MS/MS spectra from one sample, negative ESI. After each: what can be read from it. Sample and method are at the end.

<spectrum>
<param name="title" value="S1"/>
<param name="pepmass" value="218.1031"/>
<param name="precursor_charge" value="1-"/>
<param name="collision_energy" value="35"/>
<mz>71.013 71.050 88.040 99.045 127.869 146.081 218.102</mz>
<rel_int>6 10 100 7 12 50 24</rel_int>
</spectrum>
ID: C9H17NO5, seen as [M-H]-. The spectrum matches pantothenic acid, CC(C)(CO)C(O)C(=O)NCCC(=O)O (MSI level 2). RT = 5.1 min.
Fragment ions: 218.102: C9H16NO5- (precursor); 146.081: C6H12NO3- from *NC(=O)C(O)C(C)(C)CO; 99.045: C5H7O2- (loss of C4H9NO3); 88.040: C3H6NO2- (loss of C6H10O3); 71.050: C4H7O- from *C(C)(C)CO; 71.013: C3H3O2- (loss of C6H13NO3)

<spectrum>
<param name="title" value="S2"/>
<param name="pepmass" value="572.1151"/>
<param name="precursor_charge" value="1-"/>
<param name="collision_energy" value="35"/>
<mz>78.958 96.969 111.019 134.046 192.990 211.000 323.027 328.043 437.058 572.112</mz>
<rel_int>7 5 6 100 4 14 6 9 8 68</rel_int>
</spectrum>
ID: Likely formula C19H24N7O12P ([M-H]-, ion C19H23N7O12P-). RT = 5.2 min.
Fragment ions: 572.112: C19H23N7O12P- (precursor); 211.000: C5H8O7P-; 192.990: C5H6O6P-; 134.046: C5H4N5-; 111.019: C4H3N2O2-; 96.969: H2O4P-; 78.958: O3P-
Chance of each structure for C19H24N7O12P [M-H]-: 48% Nc1ncnc2c1ncn2C1OC(CO)C(OP(=O)(O)OCC2OC(n3ccc(=O)[nH]c3=O)C(O)C2O)C1O; 15% Uridylyladenosine, Nc1ncnc2c1ncn2C1OC(COP(=O)(O)OC2C(CO)OC(n3ccc(=O)[nH]c3=O)C2O)C(O)C1O; 7% Nc1ncnc2c1ncn2C1OC(CO)C(O)C1OP(=O)(O)OCC1OC(n2ccc(=O)[nH]c2=O)C(O)C1O; 5% Nc1ncnc2c1ncn2C1OC(COP(=O)(O)OC2C(O)C(CO)OC2n2ccc(O)nc2=O)C(O)C1O; 25% something else

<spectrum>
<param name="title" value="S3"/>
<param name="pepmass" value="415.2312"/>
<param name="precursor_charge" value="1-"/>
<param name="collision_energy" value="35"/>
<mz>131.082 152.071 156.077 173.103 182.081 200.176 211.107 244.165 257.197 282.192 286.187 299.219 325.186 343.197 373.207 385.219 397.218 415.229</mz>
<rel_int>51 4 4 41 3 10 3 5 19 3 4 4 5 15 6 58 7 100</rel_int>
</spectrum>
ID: Likely formula C17H32N6O6 ([M-H]-, ion C17H31N6O6-). RT = 5.2 min.
Fragment ions: 415.229: C17H31N6O6- (precursor); 397.218: C17H29N6O5- (loss of H2O); 385.219: C16H29N6O5- (loss of CH2O); 373.207: C16H29N4O6- (loss of CH2N2); 343.197: C15H27N4O5- (loss of C2H4N2O); 325.186: C15H25N4O4- (loss of C2H6N2O2); 299.219: C13H27N6O2- (loss of C4H4O4); 286.187: C12H24N5O3- (loss of C5H7NO3); 282.192: C13H24N5O2- (loss of C4H7NO4); 257.197: C12H25N4O2- (loss of C5H6N2O4); 244.165: C11H22N3O3- (loss of C6H9N3O3); 211.107: C10H15N2O3-; 200.176: C10H22N3O-; 182.081: C9H12NO3-; 173.103: C6H13N4O2-; 156.077: C6H10N3O2-; 152.071: C8H10NO2-; 131.082: C5H11N2O2-

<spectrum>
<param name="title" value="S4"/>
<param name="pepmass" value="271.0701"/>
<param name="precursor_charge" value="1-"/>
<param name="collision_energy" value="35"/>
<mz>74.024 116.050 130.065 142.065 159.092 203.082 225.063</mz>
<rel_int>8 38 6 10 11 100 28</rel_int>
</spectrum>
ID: Ion formula C12H12N2NaO4-; adduct and structure open. Another ion of the same compound would help confirm this. RT = 5.5 min.
Fragment ions: 225.063: C11H10N2NaO2- (loss of CH2O2); 203.082: C11H11N2O2- (loss of CHNaO2); 159.092: C10H11N2- (loss of C2HNaO4); 142.065: C10H8N- (loss of C2H4NNaO4); 130.065: C9H8N- (loss of C3H4NNaO4); 116.050: C8H6N- (loss of C4H6NNaO4); 74.024: C2H4NO2- (loss of C10H8NNaO2)

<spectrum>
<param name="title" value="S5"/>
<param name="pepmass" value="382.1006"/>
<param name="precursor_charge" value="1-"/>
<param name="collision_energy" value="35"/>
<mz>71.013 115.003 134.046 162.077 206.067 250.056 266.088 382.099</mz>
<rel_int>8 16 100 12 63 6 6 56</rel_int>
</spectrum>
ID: S-N6-succinyladenosine, C14H17N5O8, [M-H]-, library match (level 2). SMILES O=C(O)CC(Nc1ncnc2c1ncn2C1OC(CO)C(O)C1O)C(=O)O. RT = 5.5 min.
Fragment ions: 382.099: C14H16N5O8- (precursor); 266.088: C10H12N5O4- from *Nc1ncnc2c1ncn2C1OC(CO)C(O)C1O; 250.056: C9H8N5O4- from *n1cnc2c(NC(CC(=O)O)C(=O)O)ncnc21; 206.067: C8H8N5O2- (loss of C6H8O6); 162.077: C7H8N5-; 134.046: C5H4N5- deprotonated adenine; 115.003: C4H3O4- from *C(CC(=O)O)C(=O)O; 71.013: C3H3O2-

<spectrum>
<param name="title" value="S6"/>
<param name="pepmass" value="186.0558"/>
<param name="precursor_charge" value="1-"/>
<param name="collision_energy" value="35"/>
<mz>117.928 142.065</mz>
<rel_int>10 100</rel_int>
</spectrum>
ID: Likely formula C11H9NO2 ([M-H]-, ion C11H8NO2-). RT = 5.6 min.
Fragment ions: 142.065: C10H8N- (loss of CO2)
Chance of each structure for C11H9NO2 [M-H]-: 36% Indoleacrylic acid, O=C(O)C=Cc1c[nH]c2ccccc12; 64% something else

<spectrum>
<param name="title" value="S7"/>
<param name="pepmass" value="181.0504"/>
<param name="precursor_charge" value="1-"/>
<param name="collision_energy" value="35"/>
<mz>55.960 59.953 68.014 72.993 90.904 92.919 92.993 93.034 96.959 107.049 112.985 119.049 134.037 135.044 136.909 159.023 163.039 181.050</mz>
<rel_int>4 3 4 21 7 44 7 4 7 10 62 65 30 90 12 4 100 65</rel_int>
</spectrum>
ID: Ion formula C9H9O4-; adduct and structure open. RT = 5.7 min.
Fragment ions: 181.050: C9H9O4- (precursor); 163.039: C9H7O3- (loss of H2O); 135.044: C8H7O2- (loss of CH2O2); 134.037: C8H6O2-•; 119.049: C8H7O- (loss of CH2O3); 107.049: C7H7O- (loss of C2H2O3); 72.993: C2HO3- (loss of C7H8O)

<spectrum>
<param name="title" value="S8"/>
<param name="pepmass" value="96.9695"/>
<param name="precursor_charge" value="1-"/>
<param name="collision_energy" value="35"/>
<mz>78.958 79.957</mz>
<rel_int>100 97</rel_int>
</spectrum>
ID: Ion formula H2O4P-; adduct and structure open. May be an in-source fragment. RT = 5.8 min.
Fragment ions: 78.958: O3P- (loss of H2O)

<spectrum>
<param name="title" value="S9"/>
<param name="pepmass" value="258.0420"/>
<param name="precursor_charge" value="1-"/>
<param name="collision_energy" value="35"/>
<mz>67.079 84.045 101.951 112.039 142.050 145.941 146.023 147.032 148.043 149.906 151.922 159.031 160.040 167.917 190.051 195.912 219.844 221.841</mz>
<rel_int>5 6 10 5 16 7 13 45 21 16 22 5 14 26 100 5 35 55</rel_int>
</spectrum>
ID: Ion formula C8H13NNaO5S-; adduct and structure open. Another ion of the same compound would help confirm this. RT = 5.9 min.
Fragment ions: 160.040: C4H11NNaO2S- (loss of C4H2O3); 148.043: C5H10NO2S- (loss of C3H3NaO3); 147.032: C8H5NO2-•; 142.050: C6H8NO3- (loss of C2H5NaO2S); 112.039: C5H6NO2- (loss of C3H7NaO3S); 84.045: C4H6NO- (loss of C4H7NaO4S)

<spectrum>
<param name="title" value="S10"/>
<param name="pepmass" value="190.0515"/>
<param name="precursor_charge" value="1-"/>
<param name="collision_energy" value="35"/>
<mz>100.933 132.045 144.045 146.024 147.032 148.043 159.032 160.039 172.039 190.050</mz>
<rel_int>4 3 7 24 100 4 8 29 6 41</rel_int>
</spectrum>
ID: Ion formula C10H8NO3-; adduct and structure open. RT = 5.9 min.
Fragment ions: 190.050: C10H8NO3- (precursor); 172.039: C10H6NO2- (loss of H2O); 160.039: C9H6NO2- (loss of CH2O); 147.032: C8H5NO2-•; 144.045: C9H6NO- (loss of CH2O2)

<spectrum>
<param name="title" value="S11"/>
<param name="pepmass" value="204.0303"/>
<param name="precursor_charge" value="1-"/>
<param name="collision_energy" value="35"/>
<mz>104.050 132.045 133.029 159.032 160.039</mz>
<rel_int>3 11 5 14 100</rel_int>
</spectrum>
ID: Likely formula C10H7NO4 ([M-H]-, ion C10H6NO4-). RT = 6.0 min.
Fragment ions: 160.039: C9H6NO2- (loss of CO2); 159.032: C9H5NO2-•; 133.029: C8H5O2- (loss of C2HNO2); 132.045: C8H6NO- (loss of C2O3)

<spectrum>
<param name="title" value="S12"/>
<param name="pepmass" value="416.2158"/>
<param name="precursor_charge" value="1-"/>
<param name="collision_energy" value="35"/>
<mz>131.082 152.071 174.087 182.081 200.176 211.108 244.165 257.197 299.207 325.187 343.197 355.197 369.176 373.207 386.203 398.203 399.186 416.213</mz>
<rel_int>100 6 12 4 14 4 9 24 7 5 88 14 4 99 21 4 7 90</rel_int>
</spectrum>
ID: Likely formula C17H31N5O7 ([M-H]-, ion C17H30N5O7-). RT = 6.1 min.
Fragment ions: 416.213: C17H30N5O7- (precursor); 399.186: C17H27N4O7- (loss of NH3); 398.203: C17H28N5O6- (loss of H2O); 386.203: C16H28N5O6- (loss of CH2O); 373.207: C16H29N4O6- (loss of HNCO); 369.176: C16H25N4O6- (loss of CH5NO); 355.197: C16H27N4O5- (loss of CH3NO2); 343.197: C15H27N4O5- (loss of C2H3NO2); 325.187: C15H25N4O4- (loss of C2H5NO3); 299.207: C14H27N4O3- (loss of C3H3NO4); 257.197: C12H25N4O2- (loss of C5H5NO5); 244.165: C11H22N3O3- (loss of C6H8N2O4); 200.176: C10H22N3O-; 182.081: C9H12NO3-; 174.087: C6H12N3O3-; 152.071: C8H10NO2-; 131.082: C5H11N2O2-

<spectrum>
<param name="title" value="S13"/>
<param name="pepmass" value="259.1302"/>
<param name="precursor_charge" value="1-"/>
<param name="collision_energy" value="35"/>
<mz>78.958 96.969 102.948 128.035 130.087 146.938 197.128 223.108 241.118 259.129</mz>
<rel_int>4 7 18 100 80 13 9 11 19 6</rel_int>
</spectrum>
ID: Ion formula C11H19N2O5-; adduct and structure open. Class: Carboxylic acids and derivatives. RT = 6.1 min.
Fragment ions: 259.129: C11H19N2O5- (precursor); 241.118: C11H17N2O4- (loss of H2O); 223.108: C11H15N2O3- (loss of 2 H2O); 197.128: C10H17N2O2- (loss of CH2O3); 130.087: C6H12NO2- (loss of C5H7NO3); 128.035: C5H6NO3- (loss of C6H13NO2)

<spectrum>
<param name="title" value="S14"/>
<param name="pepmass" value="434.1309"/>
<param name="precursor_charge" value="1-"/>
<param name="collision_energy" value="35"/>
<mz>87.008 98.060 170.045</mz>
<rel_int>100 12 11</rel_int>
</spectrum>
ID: Best ion formula, uncertain: C17H24NO12-. RT = 7.0 min.
Fragment ions: 170.045: C7H8NO4-; 98.060: C5H8NO-; 87.008: C3H3O3-
Chance of each structure for C17H25NO12 [M-H]-: 33% CC(=O)NC1C(O)CC(O)(C(=O)O)OC1C(OC(C)=O)C(COC(C)=O)OC(C)=O; 67% something else

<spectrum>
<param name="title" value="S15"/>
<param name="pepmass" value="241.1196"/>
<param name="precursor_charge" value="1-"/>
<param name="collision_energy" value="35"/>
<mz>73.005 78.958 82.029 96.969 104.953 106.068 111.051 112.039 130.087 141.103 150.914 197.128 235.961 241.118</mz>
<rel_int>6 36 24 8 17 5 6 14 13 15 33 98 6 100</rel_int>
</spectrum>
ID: Likely formula C11H18N2O4 ([M-H]-, ion C11H17N2O4-). RT = 7.3 min.
Fragment ions: 241.118: C11H17N2O4- (precursor); 197.128: C10H17N2O2- (loss of CO2); 141.103: C7H13N2O- (loss of C4H4O3); 130.087: C6H12NO2- (loss of C5H5NO2); 112.039: C5H6NO2- (loss of C6H11NO2); 82.029: C4H4NO- (loss of C7H13NO3)
Chance of each structure for C11H18N2O4 [M-H]-: 35% Pyroglutamylleucine, CC(C)CC(NC(=O)C1CCC(=O)N1)C(=O)O; 5% PyroglutamylIsoleucine, CCC(C)C(NC(=O)C1CCC(=O)N1)C(=O)O; 60% something else

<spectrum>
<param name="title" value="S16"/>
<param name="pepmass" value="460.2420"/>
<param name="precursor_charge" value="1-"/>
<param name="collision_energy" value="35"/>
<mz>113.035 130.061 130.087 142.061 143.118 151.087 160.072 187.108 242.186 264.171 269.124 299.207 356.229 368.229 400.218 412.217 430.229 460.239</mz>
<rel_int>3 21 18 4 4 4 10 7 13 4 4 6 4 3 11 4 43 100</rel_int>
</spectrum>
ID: Ion formula C19H34N5O8-; adduct and structure open. RT = 7.3 min.
Fragment ions: 460.239: C19H34N5O8- (precursor); 430.229: C18H32N5O7- (loss of CH2O); 412.217: C18H30N5O6- (loss of CH4O2); 400.218: C17H30N5O6- (loss of C2H4O2); 368.229: C17H30N5O4- (loss of C2H4O4); 356.229: C16H30N5O4- (loss of C3H4O4); 299.207: C14H27N4O3- (loss of C5H7NO5); 269.124: C11H17N4O4- (loss of C8H17NO4); 264.171: C14H22N3O2- (loss of C5H12N2O6); 242.186: C12H24N3O2-; 187.108: C8H15N2O3-; 160.072: C5H10N3O3-; 151.087: C8H11N2O-; 143.118: C7H15N2O-; 142.061: C5H8N3O2-; 130.087: C6H12NO2-; 130.061: C4H8N3O2-; 113.035: C4H5N2O2-

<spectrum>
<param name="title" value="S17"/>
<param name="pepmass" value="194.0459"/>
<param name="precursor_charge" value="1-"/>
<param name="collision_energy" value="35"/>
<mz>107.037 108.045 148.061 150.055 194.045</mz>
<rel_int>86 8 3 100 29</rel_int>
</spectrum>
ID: Ion formula C9H8NO4-; adduct and structure open. RT = 7.5 min.
Fragment ions: 194.045: C9H8NO4- (precursor); 150.055: C8H8NO2- (loss of CO2); 108.045: C6H6NO- (loss of C3H2O3); 107.037: C6H5NO-•

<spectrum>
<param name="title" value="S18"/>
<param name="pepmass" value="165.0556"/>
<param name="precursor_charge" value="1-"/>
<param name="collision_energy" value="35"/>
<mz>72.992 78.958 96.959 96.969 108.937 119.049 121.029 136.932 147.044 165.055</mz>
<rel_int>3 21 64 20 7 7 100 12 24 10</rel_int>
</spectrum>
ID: Ion formula C9H9O3-; adduct and structure open. RT = 7.8 min.
Fragment ions: 165.055: C9H9O3- (precursor); 147.044: C9H7O2- (loss of H2O); 121.029: C7H5O2- (loss of C2H4O); 119.049: C8H7O- (loss of CH2O2)

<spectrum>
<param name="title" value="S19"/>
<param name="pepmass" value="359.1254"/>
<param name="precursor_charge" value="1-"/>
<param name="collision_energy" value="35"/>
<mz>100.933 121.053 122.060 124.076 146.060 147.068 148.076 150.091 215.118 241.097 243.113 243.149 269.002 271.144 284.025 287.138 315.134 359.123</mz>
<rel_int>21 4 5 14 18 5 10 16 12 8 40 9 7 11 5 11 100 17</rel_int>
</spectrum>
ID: Likely formula C18H20N2O6 ([M-H]-, ion C18H19N2O6-). RT = 7.8 min.
Fragment ions: 359.123: C18H19N2O6- (precursor); 315.134: C17H19N2O4- (loss of CO2); 287.138: C16H19N2O3- (loss of C2O3); 271.144: C16H19N2O2- (loss of C2O4); 243.149: C15H19N2O- (loss of C3O5); 243.113: C14H15N2O2- (loss of C4H4O4); 241.097: C14H13N2O2- (loss of C4H6O4); 215.118: C13H15N2O- (loss of C5H4O5); 150.091: C9H12NO-; 148.076: C9H10NO-; 146.060: C9H8NO-; 124.076: C7H10NO-; 122.060: C7H8NO-
Chance of each structure for C18H20N2O6 [M-H]-: 12% CC1=C(CCC(=O)O)C(=Cc2[nH]c(C=O)c(C)c2CCC(=O)O)NC1=O (in silico); 88% something else

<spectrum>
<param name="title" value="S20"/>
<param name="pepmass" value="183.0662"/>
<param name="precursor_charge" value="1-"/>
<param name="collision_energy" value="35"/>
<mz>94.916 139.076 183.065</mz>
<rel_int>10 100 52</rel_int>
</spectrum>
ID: Likely formula C9H12O4 ([M-H]-, ion C9H11O4-). RT = 7.9 min.
Fragment ions: 183.065: C9H11O4- (precursor); 139.076: C8H11O2- (loss of CO2)
Chance of each structure for C9H12O4 [M-H]-: 21% bicyclo[2.2.1]heptane-2,3-dicarboxylic acid, O=C(O)C1C2CCC(C2)C1C(=O)O; 3% 1-methylcyclohex-4-ene-1,2-dicarboxylic acid, CC1(C(=O)O)CC=CCC1C(=O)O; 76% something else

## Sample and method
Organism: Homo sapiens
Mass spectrometer: Thermo Fusion Tribrid Orbitrap
Preparation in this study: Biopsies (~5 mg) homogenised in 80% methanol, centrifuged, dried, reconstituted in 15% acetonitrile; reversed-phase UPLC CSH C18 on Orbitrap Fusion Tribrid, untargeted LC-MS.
Material: colon biopsy
Clinical group: ulcerative colitis
Treatment: before FMT-AID
Run details: chromatography: Reversed phase; ACQUITY UPLC CSH C18 (100 x 1 mm, 1.7 um); sample source: Biopsy
Title: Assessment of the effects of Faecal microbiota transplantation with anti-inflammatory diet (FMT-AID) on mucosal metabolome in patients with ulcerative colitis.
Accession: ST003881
